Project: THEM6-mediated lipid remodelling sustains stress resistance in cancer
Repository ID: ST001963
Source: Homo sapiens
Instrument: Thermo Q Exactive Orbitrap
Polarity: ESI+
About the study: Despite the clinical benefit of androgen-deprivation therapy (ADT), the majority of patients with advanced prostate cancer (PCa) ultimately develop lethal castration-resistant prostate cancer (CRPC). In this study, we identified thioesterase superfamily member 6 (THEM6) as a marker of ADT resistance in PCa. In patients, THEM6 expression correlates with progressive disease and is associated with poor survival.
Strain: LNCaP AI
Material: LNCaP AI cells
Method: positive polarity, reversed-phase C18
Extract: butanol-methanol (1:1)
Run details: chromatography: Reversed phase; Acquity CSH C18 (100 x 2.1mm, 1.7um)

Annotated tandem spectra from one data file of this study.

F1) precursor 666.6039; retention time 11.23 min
(105.8757 10),(151.8164 10),(215.0207 11),(264.2691 44) [C18H34N+],(338.8424 12),(339.2892 100) [C21H39O3+],(367.3205 78) [C23H43O3+],(540.7518 11),(630.7164 12),(631.5628 73),(648.6296 14),(648.8601 13),(656.1911 12)
Interpretation: Formula only (level 4): ion C41H80NO5+; adduct uncertain.

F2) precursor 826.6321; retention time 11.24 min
(71.0859 8) [C5H11+],(304.2499 7) [C16H34NO4+],(397.3698 68) [C25H49O3+],(454.4477 8),(685.6133 100) [C45H81O4+]
Interpretation: phosphatidylethanolamine; PE 42:3; C47H88NO8P; [M+H]+.

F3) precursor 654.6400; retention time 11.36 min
(60.0447 36) [C2H6NO+],(79.0640 7),(94.0614 8),(127.8719 8),(196.8006 7),(268.2634 15) [C17H34NO+],(279.7855 7),(282.2793 11) [C18H36NO+],(286.2701 9),(300.2888 14) [C18H38NO2+],(519.9999 8),(602.5388 10),(618.6232 9),(636.6302 100) [C41H82NO3+ (loss of H2O)]
Interpretation: Ion C41H84NO4+, likely [M+H]+ of C41H83NO4; structure open. Likely class: Sphingolipids. Estimated probability 0.95.

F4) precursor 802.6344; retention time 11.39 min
(184.0735 9) [C5H15NO4P+],(661.6136 100) [C43H81O4+]
Interpretation: The ion is C45H89NO8P+. Estimated probability 1.00.

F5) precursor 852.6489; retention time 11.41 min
(142.9812 5),(184.0739 53) [C5H15NO4P+],(251.0474 6) [C12H12O4P+],(274.2763 7),(308.7508 7),(314.7435 7),(331.9250 6),(425.3995 60) [C27H53O3+],(711.6323 100) [C47H83O4+],(723.9079 7)
Interpretation: The ion is C49H91NO8P+. Estimated probability 1.00.

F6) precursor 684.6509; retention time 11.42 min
(58.9441 8),(60.0447 22) [C2H6NO+],(72.0190 8),(75.0384 9),(224.9979 10),(282.2791 54) [C18H36NO+],(300.2909 18) [C18H38NO2+],(648.6320 15) [C42H82NO3+ (loss of 2 H2O)],(666.6389 100) [C42H84NO4+ (loss of H2O)]
Interpretation: Ion C42H86NO5+, likely [M+H]+ of C42H85NO5; structure open. Estimated probability 0.97.

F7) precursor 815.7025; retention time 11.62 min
(184.0735 100) [C5H15NO4P+],(635.6482 4)
Interpretation: Lipid: SM 42:1;O2 (C47H95N2O6P, [M+H]+).

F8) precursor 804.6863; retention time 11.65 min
(184.0735 100) [C5H15NO4P+]
Interpretation: Lipid: PC O-38:0 (C46H94NO7P, [M+H]+). Only the total of carbons and double bonds is known.

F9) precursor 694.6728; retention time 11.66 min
(155.1637 11),(168.0692 11),(287.1317 12),(300.2913 16) [C18H38NO2+],(443.2419 10),(676.6607 100) [C44H86NO3+ (loss of H2O)]
Interpretation: Tentative composition C44H88NO4+. Estimated probability 0.77.

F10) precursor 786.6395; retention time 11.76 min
(184.0738 65) [C5H15NO4P+],(339.2902 100) [C21H39O3+],(448.3540 11) [C24H51NO4P+],(525.3159 10),(532.0924 9)
Interpretation: The ion is C45H89NO7P+. Estimated probability 0.92.

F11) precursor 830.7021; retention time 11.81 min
(184.0736 100) [C5H15NO4P+]
Interpretation: [M+H]+ of PC O-40:1, C48H96NO7P (rule-based lipid annotation). Only the total of carbons and double bonds is known.

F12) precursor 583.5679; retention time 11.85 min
(57.0338 10) [C3H5O+],(57.0703 29) [C4H9+],(71.0858 32) [C5H11+],(85.1013 29) [C6H13+],(239.2361 5) [C16H31O+],(313.2737 100) [C19H37O3+],(565.5607 19)
Interpretation: The ion is C37H75O4+. Estimated probability 1.00.

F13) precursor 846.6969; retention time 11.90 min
(184.0733 100) [C5H15NO4P+],(239.0948 9)
Interpretation: [M+H]+ of PC 40:0, C48H96NO8P (rule-based lipid annotation).

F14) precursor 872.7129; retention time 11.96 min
(184.0736 100) [C5H15NO4P+],(872.7066 4) [C50H99NO8P+ (precursor)]
Interpretation: Ion C50H99NO8P+, likely [M+H]+ of C50H98NO8P; structure open. Likely class: Glycerophospholipids. Estimated probability 1.00.

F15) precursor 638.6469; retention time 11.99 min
(146.8625 6),(172.9725 6),(284.2959 8) [C18H38NO+],(424.7906 10),(504.7574 6),(620.6359 100) [C41H82NO2+ (loss of H2O)]
Interpretation: Ion C41H84NO3+, likely [M+H]+ of C41H83NO3; structure open. Likely class: Sphingolipids. Estimated probability 0.97.

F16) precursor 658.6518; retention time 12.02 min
(59.0496 5) [C3H7O+],(229.9322 4),(252.2689 13) [C17H34N+],(264.2691 100) [C18H34N+],(282.2798 20) [C18H36NO+],(292.2998 59) [C20H38N+],(310.3113 5) [C20H40NO+],(640.6335 5)
Interpretation: Fragments are those of a ceramide. Mass fits Cer 44:2;O2, C44H85NO3, as [M+H-H2O]+.

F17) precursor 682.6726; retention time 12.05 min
(60.0448 49) [C2H6NO+],(63.0284 8),(88.1128 10) [C5H14N+],(111.1146 9),(218.0514 13),(220.8106 10),(282.2793 10) [C18H36NO+],(300.2917 10),(303.1255 11),(365.0676 11),(372.7558 11),(387.6884 10),(409.3953 13),(476.7401 12),(664.6586 100) [C43H86NO3+ (loss of H2O)]
Interpretation: Ion C43H88NO4+, likely [M+H]+ of C43H87NO4; structure open. Estimated probability 0.94.

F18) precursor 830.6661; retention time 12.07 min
(184.0737 10) [C5H15NO4P+],(447.2181 5),(468.2410 6),(599.6124 6) [C42H79O+],(627.3967 6),(689.6456 100) [C45H85O4+]
Interpretation: The ion is C47H93NO8P+. Estimated probability 0.94.

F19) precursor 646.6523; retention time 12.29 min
(264.2698 7) [C18H34N+],(266.2846 11) [C18H36N+],(278.2845 100) [C19H36N+],(296.2954 12) [C19H38NO+],(548.7533 4),(646.6524 5) [C43H84NO2+ (precursor)]
Interpretation: Ion C43H84NO2+, likely [M+H-H2O]+ of C43H85NO3; structure open. Likely class: Sphingolipids. Estimated probability 0.96.

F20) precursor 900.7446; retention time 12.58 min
(184.0735 100) [C5H15NO4P+]
Interpretation: phosphatidylcholine; PC 44:1; C52H102NO8P; [M+H]+.
